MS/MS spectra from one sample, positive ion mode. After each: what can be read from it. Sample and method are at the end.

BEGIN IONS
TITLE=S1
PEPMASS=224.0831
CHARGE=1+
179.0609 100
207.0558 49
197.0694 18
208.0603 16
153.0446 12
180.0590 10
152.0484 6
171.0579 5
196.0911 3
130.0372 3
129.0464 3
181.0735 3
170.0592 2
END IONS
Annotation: phenazine-1-carboxamide, NC(=O)c1cccc2nc3ccccc3nc12; C13H9N3O, [M+H]+. No standard was run. It comes off at 3.1 min.
Peaks:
m/z 152.0484 C11H6N+ (loss of C2H4N2O)
m/z 179.0609 C12H7N2+ (loss of CH3NO)
m/z 197.0694 C12H9N2O+ (loss of HCN)
m/z 207.0558 C13H7N2O+ (loss of NH3)
Structure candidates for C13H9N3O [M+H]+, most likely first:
93% phenazine-1-carboxamide, NC(=O)c1cccc2nc3ccccc3nc12
7% other

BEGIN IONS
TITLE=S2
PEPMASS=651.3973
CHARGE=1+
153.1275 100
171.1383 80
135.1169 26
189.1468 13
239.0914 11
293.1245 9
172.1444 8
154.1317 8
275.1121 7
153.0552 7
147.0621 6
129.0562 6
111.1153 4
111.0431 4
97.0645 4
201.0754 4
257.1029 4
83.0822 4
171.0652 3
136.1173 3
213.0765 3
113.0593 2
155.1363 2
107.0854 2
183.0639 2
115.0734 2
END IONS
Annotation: Ion formula C32H59O13+; adduct and structure open. Likely class: Fatty Acyls. It comes off at 4.9 min.
Peaks:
m/z 97.0645 C6H9O+
m/z 111.0431 C6H7O2+
m/z 111.1153 C8H15+
m/z 129.0562 C6H9O3+
m/z 135.1169 C10H15+
m/z 153.0552 C8H9O3+
m/z 153.1275 C10H17O+
m/z 171.1383 C10H19O2+
m/z 189.1468 C10H21O3+
m/z 201.0754 C9H13O5+
m/z 239.0914 C12H15O5+
m/z 275.1121 C12H19O7+
m/z 293.1245 C12H21O8+

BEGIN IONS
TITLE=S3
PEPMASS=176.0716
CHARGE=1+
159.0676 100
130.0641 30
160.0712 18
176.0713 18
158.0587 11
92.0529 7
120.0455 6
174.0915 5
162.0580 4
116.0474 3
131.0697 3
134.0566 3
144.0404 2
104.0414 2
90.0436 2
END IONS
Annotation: Ion C10H10NO2+, likely [M+H]+ of C10H9NO2; structure open. It comes off at 2.3 min.
Peaks:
m/z 120.0455 C7H6NO+ (loss of C3H4O)
m/z 130.0641 C9H8N+ (loss of CH2O2)
m/z 158.0587 C10H8NO+ (loss of H2O)
m/z 176.0713 C10H10NO2+ (precursor)
Structure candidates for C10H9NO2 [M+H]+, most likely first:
46% 1-hydroxy-2-methylquinolin-4-one, Cc1cc(=O)c2ccccc2n1O
54% other

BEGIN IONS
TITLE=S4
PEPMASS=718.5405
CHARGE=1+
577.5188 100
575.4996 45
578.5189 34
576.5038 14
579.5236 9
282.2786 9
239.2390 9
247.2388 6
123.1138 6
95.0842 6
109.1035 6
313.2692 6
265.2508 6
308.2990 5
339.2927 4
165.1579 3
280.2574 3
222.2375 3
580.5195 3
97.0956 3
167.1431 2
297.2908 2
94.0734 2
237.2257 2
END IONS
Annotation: Ion formula C39H77NO8P+; adduct and structure open. It comes off at 6.4 min.
Peaks:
m/z 95.0842 C7H11+
m/z 239.2390 C16H31O+
m/z 265.2508 C18H33O+
m/z 282.2786 C18H36NO+
m/z 577.5188 C37H69O4+

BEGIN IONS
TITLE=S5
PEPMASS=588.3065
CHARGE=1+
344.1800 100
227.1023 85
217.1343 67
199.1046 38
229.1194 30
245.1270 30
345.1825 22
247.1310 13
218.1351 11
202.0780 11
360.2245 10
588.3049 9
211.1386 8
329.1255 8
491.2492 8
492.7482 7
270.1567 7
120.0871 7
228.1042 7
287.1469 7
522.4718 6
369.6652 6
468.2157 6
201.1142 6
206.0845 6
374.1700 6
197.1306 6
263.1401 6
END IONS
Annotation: Ion C29H42N5O8+, likely [M+H]+ of C29H41N5O8; structure open. Likely class: Polypeptides. It comes off at 2.7 min.
Peaks:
m/z 199.1046 C4H15N4O5+
m/z 211.1386 C6H19N4O4+
m/z 217.1343 C13H17N2O+
m/z 227.1023 C10H15N2O4+
m/z 229.1194 C10H17N2O4+
m/z 468.2157 C25H30N3O6+
m/z 491.2492 C24H35N4O7+ (loss of C5H7NO)
m/z 588.3049 C29H42N5O8+ (precursor)
Structure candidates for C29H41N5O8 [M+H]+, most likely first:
18% CC(C)C(NC(=O)C(CCC(=O)O)NC(=O)C1CCCN1C(=O)C(Cc1ccccc1)NC(=O)C1CCCN1)C(=O)O (in silico)
3% CC(C)C(NC(=O)C(CCC(=O)O)NC(=O)C1CCCN1C(=O)C1CCCN1C(=O)C(N)Cc1ccccc1)C(=O)O (in silico)
79% other

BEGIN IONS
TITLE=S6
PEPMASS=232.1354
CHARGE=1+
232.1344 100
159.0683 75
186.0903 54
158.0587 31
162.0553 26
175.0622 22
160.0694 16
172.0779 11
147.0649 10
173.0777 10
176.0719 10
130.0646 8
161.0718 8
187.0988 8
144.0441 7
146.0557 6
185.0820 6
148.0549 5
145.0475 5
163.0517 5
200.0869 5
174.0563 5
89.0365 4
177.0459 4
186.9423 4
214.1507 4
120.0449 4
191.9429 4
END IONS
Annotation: Ion C14H18NO2+, likely [M+H]+ of C14H17NO2; structure open. It comes off at 3.5 min.
Peaks:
m/z 120.0449 C7H6NO+
m/z 130.0646 C9H8N+
m/z 144.0441 C9H6NO+ (loss of C5H12O)
m/z 158.0587 C10H8NO+ (loss of C4H10O)
m/z 162.0553 C9H8NO2+ (loss of C5H10)
m/z 174.0563 C10H8NO2+ (loss of C4H10)
m/z 176.0719 C10H10NO2+ (loss of C4H8)
m/z 186.0903 C12H12NO+ (loss of C2H6O)
m/z 232.1344 C14H18NO2+ (precursor)
Structure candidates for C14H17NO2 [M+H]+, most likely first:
50% 1-hydroxy-2-pentylquinolin-4-one, CCCCCc1cc(=O)c2ccccc2n1O
50% other

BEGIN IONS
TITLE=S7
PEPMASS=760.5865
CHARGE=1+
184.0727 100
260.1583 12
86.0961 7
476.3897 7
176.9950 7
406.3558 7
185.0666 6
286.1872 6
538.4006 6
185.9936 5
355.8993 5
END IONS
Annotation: Ion C42H83NO8P+, likely [M+H]+ of C42H82NO8P; structure open. It comes off at 6.8 min.
Peaks:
m/z 86.0961 C5H12N+
m/z 176.9950 C5H6O5P+
m/z 184.0727 C5H15NO4P+
m/z 185.9936 C6H5NO4P+

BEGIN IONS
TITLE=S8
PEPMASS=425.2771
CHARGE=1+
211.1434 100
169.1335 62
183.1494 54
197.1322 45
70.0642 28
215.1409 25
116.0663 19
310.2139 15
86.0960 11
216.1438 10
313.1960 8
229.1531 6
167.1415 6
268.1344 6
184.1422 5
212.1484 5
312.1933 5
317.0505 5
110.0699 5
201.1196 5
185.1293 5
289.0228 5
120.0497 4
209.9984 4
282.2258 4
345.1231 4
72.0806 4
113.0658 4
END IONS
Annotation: Ion C21H37N4O5+, likely [M+H]+ of C21H36N4O5; structure open. It comes off at 2.5 min.
Peaks:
m/z 70.0642 C4H8N+
m/z 72.0806 C4H10N+
m/z 86.0960 C5H12N+
m/z 110.0699 C5H8N3+
m/z 169.1335 C9H17N2O+
m/z 183.1494 C10H19N2O+
m/z 184.1422 C9H18N3O+
m/z 185.1293 C9H17N2O2+
m/z 197.1322 C15H17+
m/z 211.1434 C11H19N2O2+
m/z 229.1531 C11H21N2O3+
m/z 310.2139 C16H28N3O3+
Structure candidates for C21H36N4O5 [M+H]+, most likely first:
14% CC(C)CC(N)C(=O)N1CCCC1C(=O)NC(C(=O)N1CCCC1C(=O)O)C(C)C (in silico)
4% CCC(C)C(N)C(=O)N1CCCC1C(=O)NC(C(=O)N1CCCC1C(=O)O)C(C)C (in silico)
82% other

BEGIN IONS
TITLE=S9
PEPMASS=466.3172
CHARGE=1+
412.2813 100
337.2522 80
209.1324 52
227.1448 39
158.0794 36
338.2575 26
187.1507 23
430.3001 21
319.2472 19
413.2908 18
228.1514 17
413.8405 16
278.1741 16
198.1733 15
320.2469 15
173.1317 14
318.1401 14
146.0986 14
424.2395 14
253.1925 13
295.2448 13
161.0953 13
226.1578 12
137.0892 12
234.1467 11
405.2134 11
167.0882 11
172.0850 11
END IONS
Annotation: Ion formula C26H44NO6+; adduct and structure open. Likely class: Steroids and steroid derivatives. It comes off at 3.6 min.
Peaks:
m/z 158.0794 C7H12NO3+
m/z 161.0953 C11H13O+
m/z 173.1317 C13H17+
m/z 209.1324 C16H17+
m/z 226.1578 C16H20N+
m/z 227.1448 C16H19O+
m/z 253.1925 C19H25+
m/z 278.1741 C16H24NO3+
m/z 319.2472 C17H35O5+
m/z 320.2469 C16H34NO5+
m/z 337.2522 C24H33O+
m/z 413.2908 C23H41O6+ (loss of C3H3N)
m/z 430.3001 C26H40NO4+ (loss of 2 H2O)

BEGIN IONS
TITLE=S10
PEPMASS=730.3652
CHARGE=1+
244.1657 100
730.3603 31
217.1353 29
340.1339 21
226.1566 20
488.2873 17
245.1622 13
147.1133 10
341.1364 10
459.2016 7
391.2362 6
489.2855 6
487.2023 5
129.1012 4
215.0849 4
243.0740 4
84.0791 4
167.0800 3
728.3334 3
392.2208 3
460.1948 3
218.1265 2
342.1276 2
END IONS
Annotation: Ion C35H52N7O8S+, likely [M+H]+ of C35H51N7O8S; structure open. It comes off at 2.7 min.
Peaks:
m/z 129.1012 C6H13N2O+
m/z 147.1133 C6H15N2O2+
m/z 244.1657 C11H22N3O3+
m/z 730.3603 C35H52N7O8S+ (precursor)
Structure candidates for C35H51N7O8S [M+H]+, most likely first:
22% CSCCC(NC(=O)C1CCC(=O)N1)C(=O)N1CCCC1C(=O)NC(Cc1ccccc1)C(=O)N1CCCC1C(=O)NC(CCCCN)C(=O)O (in silico)
78% other

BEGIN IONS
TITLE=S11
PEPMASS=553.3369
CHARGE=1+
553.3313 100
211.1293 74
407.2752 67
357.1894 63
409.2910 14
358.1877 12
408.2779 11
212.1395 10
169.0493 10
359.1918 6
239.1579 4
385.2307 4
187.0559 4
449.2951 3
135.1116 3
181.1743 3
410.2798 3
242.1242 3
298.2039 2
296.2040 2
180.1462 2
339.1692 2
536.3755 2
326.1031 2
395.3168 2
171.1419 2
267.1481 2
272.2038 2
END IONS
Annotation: Ion C28H50NaO9+, likely [M+Na]+ of C28H50O9; structure open. It comes off at 5.6 min.
Peaks:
m/z 169.0493 C8H9O4+
m/z 211.1293 C10H20NaO3+
m/z 407.2752 C22H40NaO5+
m/z 553.3313 C28H50NaO9+ (precursor)
Structure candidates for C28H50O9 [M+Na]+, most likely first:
12% CCCCCCC=CCC(CC(=O)OC(CCCCCCC)CC(=O)O)OC1OC(C)C(O)C(O)C1O
11% CCCCCCCC=CC(CC(=O)O)OC(=O)CC(CCCCCCC)OC1OC(C)C(O)C(O)C1O (in silico)
77% other

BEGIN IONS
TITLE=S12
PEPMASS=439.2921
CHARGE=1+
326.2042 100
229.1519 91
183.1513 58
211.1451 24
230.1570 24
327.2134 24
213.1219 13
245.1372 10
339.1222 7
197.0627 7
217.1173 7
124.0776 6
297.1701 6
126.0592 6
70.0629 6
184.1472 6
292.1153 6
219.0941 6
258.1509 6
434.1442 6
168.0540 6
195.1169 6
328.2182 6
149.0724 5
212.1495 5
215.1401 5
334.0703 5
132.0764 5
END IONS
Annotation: Ion C22H39N4O5+, likely [M+H]+ of C22H38N4O5; structure open. It comes off at 2.9 min.
Peaks:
m/z 132.0764 C4H10N3O2+
m/z 149.0724 C8H9N2O+
m/z 168.0540 C10H6N3+
m/z 183.1513 C10H19N2O+
m/z 195.1169 C15H15+
m/z 211.1451 C11H19N2O2+
m/z 213.1219 C10H17N2O3+
m/z 215.1401 C10H19N2O3+
m/z 217.1173 C9H17N2O4+
m/z 219.0941 C15H11N2+
m/z 245.1372 C12H21O5+
m/z 297.1701 C16H25O5+
m/z 326.2042 C16H28N3O4+
m/z 327.2134 C18H31O5+
Structure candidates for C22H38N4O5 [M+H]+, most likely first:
13% CC(C)CC(N)C(=O)N1CCCC1C(=O)N1CCCC1C(=O)NC(CC(C)C)C(=O)O
6% CCC(C)C(N)C(=O)N1CCCC1C(=O)N1CCCC1C(=O)NC(CC(C)C)C(=O)O (in silico)
5% CCC(C)C(N)C(=O)N1CCCC1C(=O)N1CCCC1C(=O)NC(C(=O)O)C(C)CC (in silico)
4% CCC(C)C(NC(=O)C1CCCN1C(=O)C1CCCN1C(=O)C(N)CC(C)C)C(=O)O (in silico)
72% other

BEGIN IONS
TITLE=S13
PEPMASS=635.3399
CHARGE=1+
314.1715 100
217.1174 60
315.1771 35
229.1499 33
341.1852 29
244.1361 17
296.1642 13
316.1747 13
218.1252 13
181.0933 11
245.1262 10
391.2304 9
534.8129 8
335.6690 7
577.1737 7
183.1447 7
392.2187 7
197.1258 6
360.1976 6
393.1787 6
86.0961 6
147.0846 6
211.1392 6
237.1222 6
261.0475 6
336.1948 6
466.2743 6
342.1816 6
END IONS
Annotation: Ion formula C30H47N6O9+; adduct and structure open. This ion alone may not settle the call. It comes off at 2.4 min.
Peaks:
m/z 86.0961 C5H12N+
m/z 181.0933 C4H13N4O4+
m/z 197.1258 C5H17N4O4+
m/z 211.1392 C6H19N4O4+
m/z 218.1252 C7H16N5O3+
m/z 237.1222 C12H17N2O3+
m/z 296.1642 C19H22NO2+
m/z 393.1787 C18H25N4O6+

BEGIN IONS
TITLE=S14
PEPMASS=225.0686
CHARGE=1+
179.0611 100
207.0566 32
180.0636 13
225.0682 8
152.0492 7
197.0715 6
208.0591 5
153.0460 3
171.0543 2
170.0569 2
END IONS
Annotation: phenazine-1-carboxylic acid, O=C(O)c1cccc2nc3ccccc3nc12; C13H8N2O2, [M+H]+. No standard was run. It comes off at 3.4 min.
Peaks:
m/z 152.0492 C11H6N+ (loss of C2H3NO2)
m/z 179.0611 C12H7N2+ (loss of CH2O2)
m/z 197.0715 C12H9N2O+ (loss of CO)
m/z 207.0566 C13H7N2O+ (loss of H2O)
m/z 225.0682 C13H9N2O2+ (precursor)
Structure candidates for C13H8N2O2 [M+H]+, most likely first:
96% phenazine-1-carboxylic acid, O=C(O)c1cccc2nc3ccccc3nc12
4% other

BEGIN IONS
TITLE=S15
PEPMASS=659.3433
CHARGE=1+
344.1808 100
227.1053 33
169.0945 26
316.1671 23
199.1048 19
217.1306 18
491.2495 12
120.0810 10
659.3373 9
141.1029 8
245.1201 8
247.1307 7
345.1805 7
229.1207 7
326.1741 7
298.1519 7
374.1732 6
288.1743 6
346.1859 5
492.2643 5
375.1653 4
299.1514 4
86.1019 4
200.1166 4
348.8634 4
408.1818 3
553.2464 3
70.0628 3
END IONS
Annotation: Ion C32H47N6O9+, likely [M+H]+ of C32H46N6O9; structure open. It comes off at 2.7 min.
Peaks:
m/z 120.0810 C8H10N+
m/z 141.1029 C7H13N2O+
m/z 199.1048 C4H15N4O5+
m/z 217.1306 C8H17N4O3+
m/z 288.1743 C21H22N+
m/z 659.3373 C32H47N6O9+ (precursor)
Structure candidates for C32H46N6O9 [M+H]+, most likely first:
22% CC(N)C(=O)N1CCCC1C(=O)NC(Cc1ccccc1)C(=O)N1CCCC1C(=O)NC(CCC(=O)O)C(=O)NC(C(=O)O)C(C)C (in silico)
78% other

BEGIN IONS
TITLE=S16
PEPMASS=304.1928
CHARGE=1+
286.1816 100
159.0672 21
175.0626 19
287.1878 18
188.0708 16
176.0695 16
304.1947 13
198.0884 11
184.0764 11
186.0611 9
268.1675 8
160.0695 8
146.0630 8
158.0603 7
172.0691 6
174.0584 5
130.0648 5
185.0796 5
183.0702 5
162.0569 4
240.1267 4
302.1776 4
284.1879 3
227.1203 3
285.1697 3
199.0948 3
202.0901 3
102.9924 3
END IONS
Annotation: Ion formula C18H26NO3+; adduct and structure open. It comes off at 4.0 min.
Peaks:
m/z 130.0648 C9H8N+
m/z 158.0603 C10H8NO+
m/z 176.0695 C10H10NO2+
m/z 188.0708 C11H10NO2+
m/z 268.1675 C18H22NO+ (loss of 2 H2O)
m/z 286.1816 C18H24NO2+ (loss of H2O)

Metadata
Species: Pseudomonas aeruginosa
Instrument: microTOF LC
Sample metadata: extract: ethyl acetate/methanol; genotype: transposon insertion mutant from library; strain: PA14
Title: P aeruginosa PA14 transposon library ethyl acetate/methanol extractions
Tags: proteomics
